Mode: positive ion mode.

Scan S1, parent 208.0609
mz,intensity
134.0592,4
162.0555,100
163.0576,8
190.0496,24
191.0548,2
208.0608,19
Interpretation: Ion C10H10NO4+, likely [M+H]+ of C10H9NO4; structure open. (p = 0.98). Retention 91 s.
Candidates for C10H9NO4 [M+H]+, with the chance of each: 2-(6-hydroxy-2-oxo-1,3-dihydroindol-3-yl)acetic acid, O=C(O)CC1C(=O)Nc2cc(O)ccc21 8%; 2-(7-hydroxy-2-oxo-1,3-dihydroindol-3-yl)acetic acid, O=C(O)CC1C(=O)Nc2c(O)cccc21 7%; 2-(5-hydroxy-2-oxo-1,3-dihydroindol-3-yl)acetic acid, O=C(O)CC1C(=O)Nc2ccc(O)cc21 (in silico) 5%; something else 80%

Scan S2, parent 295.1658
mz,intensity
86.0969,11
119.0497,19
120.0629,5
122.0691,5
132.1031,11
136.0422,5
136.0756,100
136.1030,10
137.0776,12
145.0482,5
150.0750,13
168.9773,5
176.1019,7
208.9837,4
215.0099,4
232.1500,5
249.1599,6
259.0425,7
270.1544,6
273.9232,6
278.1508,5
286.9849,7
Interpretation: Ion C15H23N2O4+, likely [M+H]+ of C15H22N2O4; structure open. Likely class: Carboxylic acids and derivatives. (p = 0.97). Retention 111 s.

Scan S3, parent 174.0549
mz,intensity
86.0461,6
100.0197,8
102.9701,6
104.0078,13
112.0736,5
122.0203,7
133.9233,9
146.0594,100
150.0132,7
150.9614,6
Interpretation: The ion is C10H8NO2+. (p = 0.95). Retention 129 s.
Candidates, with the chance of each: (2-oxo-2,3-dihydro-1H-indol-3-yl)acetic acid, O=C(O)CC1C(O)=Nc2ccccc21 as [M+H-H2O]+ 9%; 2-quinolinecarboxylic acid, O=C(O)c1ccc2ccccc2n1 as [M+H]+ 5%; N-Phenylmaleimide, O=C1C=CC(=O)N1c1ccccc1 as [M+H]+ 4%; 4-iminonaphthalene-1,2-dione, N=C1CC(=O)C(=O)c2ccccc21 as [M+H]+ 3%; something else 79%

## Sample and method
Organism or sample type: Homo sapiens
MS platform: impact
This injection: method: C18 reverse phase, ESI positive, Maxis Impact HD; material: feces; extract: ethanol-water (9:1); time: day 18; clinical group: healthy
Title: Malawi Legume Study
Accession: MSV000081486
